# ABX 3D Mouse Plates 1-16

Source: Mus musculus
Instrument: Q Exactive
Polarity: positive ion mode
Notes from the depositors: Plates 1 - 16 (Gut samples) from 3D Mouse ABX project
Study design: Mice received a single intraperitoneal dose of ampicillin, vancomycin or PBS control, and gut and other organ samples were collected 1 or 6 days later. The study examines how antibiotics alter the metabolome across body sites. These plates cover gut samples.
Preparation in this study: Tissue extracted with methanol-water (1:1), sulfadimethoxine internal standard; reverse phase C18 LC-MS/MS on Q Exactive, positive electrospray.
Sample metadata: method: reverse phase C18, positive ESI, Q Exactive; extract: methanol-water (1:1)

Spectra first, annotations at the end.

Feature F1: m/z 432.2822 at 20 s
{"MZ": [70.0656, 72.0812, 84.0447, 84.0810, 86.0966, 110.0714, 126.0915, 129.1024, 130.0864, 147.1131, 157.1340, 175.1193, 248.1609, 432.2809], "y": [0.276, 0.475, 0.167, 0.689, 1.000, 0.233, 0.355, 0.796, 0.385, 0.593, 0.190, 0.218, 0.210, 0.398], "ann": ["C4H8N+", "C4H10N+", "C4H6NO+", "C5H10N+", "C5H12N+", "C5H8N3+", "C7H12NO+", "C6H13N2O+", "C6H12NO2+", "C6H15N2O2+", "C8H17N2O+", "C6H15N4O2+", "C10H22N3O4+", "precursor"]}
Feature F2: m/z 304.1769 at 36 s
{"MZ": [70.0655, 72.0812, 84.0810, 86.0966, 98.0602, 116.0708, 120.0809, 129.1025, 136.0758, 175.1192, 217.1343, 245.1289, 287.1529, 304.1785], "y": [0.363, 0.134, 0.213, 0.214, 0.124, 0.110, 0.132, 0.213, 0.109, 0.195, 0.292, 1.000, 0.133, 0.809], "ann": ["C4H8N+", "C4H10N+", "C5H10N+", "C5H12N+", "C5H8NO+", "C5H10NO2+", "C8H10N+", "C6H13N2O+", "C8H10NO+", "C6H15N4O2+", "C13H17N2O+ (C2H5N3O lost)", "C14H17N2O2+ (CH5N3 lost)", "", "precursor"]}
Feature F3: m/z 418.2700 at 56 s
{"MZ": [60.0449, 70.0655, 72.0813, 74.0604, 84.0446, 84.0810, 86.0966, 110.0713, 113.0709, 129.1022, 130.0865, 147.1130, 175.1198, 418.2663], "y": [0.076, 0.178, 0.296, 0.282, 0.140, 0.193, 1.000, 0.151, 0.075, 0.289, 0.074, 0.220, 0.122, 0.205], "ann": ["C2H6NO+", "C4H8N+", "C4H10N+", "C3H8NO+", "C4H6NO+", "C5H10N+", "C5H12N+", "C5H8N3+", "C5H9N2O+", "C6H13N2O+", "C6H12NO2+", "C6H15N2O2+", "", "precursor"]}
Feature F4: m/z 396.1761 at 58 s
{"MZ": [70.0656, 72.0812, 84.0810, 86.0965, 102.0551, 110.0715, 120.0810, 121.0844, 129.1024, 131.0818, 136.0761, 187.1079, 249.1240, 277.1190], "y": [0.122, 0.478, 0.190, 0.415, 0.073, 0.143, 1.000, 0.071, 0.065, 0.136, 0.232, 0.110, 0.216, 0.115], "ann": ["C4H8N+", "C4H10N+", "C5H10N+", "C5H12N+", "C4H8NO2+", "C5H8N3+", "C8H10N+", "", "C6H13N2O+", "C5H11N2O2+", "C8H10NO+", "C8H15N2O3+", "C13H17N2O3+", "C14H17N2O4+"]}
Feature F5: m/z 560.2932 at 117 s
{"MZ": [70.0655, 72.0812, 84.0448, 84.0811, 86.0967, 102.0550, 130.0501, 141.0658, 148.0605, 169.0608, 199.1809, 227.1762, 334.1239, 357.7241], "y": [0.267, 0.193, 0.100, 0.055, 1.000, 0.221, 0.097, 0.056, 0.193, 0.098, 0.397, 0.192, 0.061, 0.059], "ann": ["C4H8N+", "C4H10N+", "C4H6NO+", "C5H10N+", "C5H12N+", "C4H8NO2+", "C5H8NO3+", "C6H9N2O2+", "C5H10NO4+", "C7H9N2O3+", "C11H23N2O+", "C12H23N2O2+", "C12H20N3O8+", ""]}
Feature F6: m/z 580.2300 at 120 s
{"MZ": [51.0480, 70.0654, 84.0810, 86.0968, 104.0531, 110.0717, 128.1066, 171.0765, 173.1290, 201.1236, 219.0810, 247.0756, 265.0860, 316.1512], "y": [0.047, 0.125, 0.079, 0.352, 0.326, 0.117, 0.063, 0.301, 1.000, 0.310, 0.360, 0.218, 0.104, 0.656], "ann": ["", "C4H8N+", "C5H10N+", "C5H12N+", "C4H10NS+", "C5H8N3+", "C7H14NO+", "C7H11N2O3+", "C8H17N2O2+", "C9H17N2O3+", "", "", "", "C13H22N3O6+"]}
Feature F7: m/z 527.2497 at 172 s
{"MZ": [70.0655, 72.0811, 84.0447, 84.0811, 86.0967, 101.0712, 110.0715, 116.0708, 120.0810, 129.1026, 136.0760, 237.1238, 263.1392, 265.1187], "y": [0.615, 0.308, 0.149, 0.207, 0.663, 0.218, 0.190, 0.667, 0.779, 0.161, 0.264, 1.000, 0.423, 0.549], "ann": ["C4H8N+", "C4H10N+", "C4H6NO+", "C5H10N+", "C5H12N+", "C4H9N2O+", "C5H8N3+", "C5H10NO2+", "C8H10N+", "C6H13N2O+", "C8H10NO+", "C12H17N2O3+", "C14H19N2O3+", "C13H17N2O4+"]}
Feature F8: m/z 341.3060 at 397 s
{"MZ": [57.0341, 57.0704, 67.0547, 69.0703, 71.0860, 81.0702, 83.0857, 85.1014, 95.0857, 97.1015, 109.1014, 123.1169, 213.1647, 323.2743], "y": [0.319, 1.000, 0.245, 0.167, 0.927, 0.385, 0.170, 0.561, 0.711, 0.220, 0.276, 0.183, 0.187, 0.594], "ann": ["C3H5O+", "C4H9+", "C5H7+", "C5H9+", "C5H11+", "C6H9+", "C6H11+", "C6H13+", "C7H11+", "C7H13+", "C8H13+", "C9H15+", "", ""]}
Feature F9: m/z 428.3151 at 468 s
{"MZ": [50.9958, 67.0547, 120.0809, 166.0863, 386.3647], "y": [0.044, 0.059, 1.000, 0.957, 0.061], "ann": ["", "C5H7+", "C8H10N+", "C9H12NO2+", ""]}

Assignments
F1 (432.2822): Likely formula C19H37N5O6 ([M+H]+, ion C19H38N5O6+). Class: Polypeptides.
F2 (304.1769): Likely formula C15H21N5O2 ([M+H]+, ion C15H22N5O2+). Class: Carboxylic acids and derivatives.
Structure candidates for C15H21N5O2 [M+H]+, most likely first: N=C(N)NCCCC1NC(=O)C(Cc2ccccc2)NC1=O: 0.53 | CC1(CCNC(=N)N)NC(=O)C(Cc2ccccc2)NC1=O (in silico): 0.03 | none of these: 0.44
F3 (418.2700): Formula only (level 4): C23H35N3O4, [M+H]+.
F4 (396.1761): Likely formula C18H25N3O7 ([M+H]+, ion C18H26N3O7+).
F5 (560.2932): Likely formula C24H41N5O10 ([M+H]+, ion C24H42N5O10+). Class: Polypeptides.
F6 (580.2300): Likely formula C22H37N5O11S ([M+H]+, ion C22H38N5O11S+).
Structure candidates for C22H37N5O11S [M+H]+, most likely first: CSCCC(NC(=O)C(CC(=O)O)NC(=O)C(CC(C)C)NC(=O)C(N)CO)C(=O)NC(CC(=O)O)C(=O)O (in silico): 0.17 | none of these: 0.83
F7 (527.2497): Composition C27H35N4O7+; not identified further.
F8 (341.3060): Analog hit: MG 12:0 | [M+H-H2O]+ | delta +84.0939 | +C6H12. (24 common, 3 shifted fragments) That gives C21H41O3+. Reads as C6H12 more (longer chain). The formula is firmer than the structure.
F9 (428.3151): Likely formula C27H41NO3 ([M+H]+, ion C27H42NO3+). Class: Carboxylic acids and derivatives.
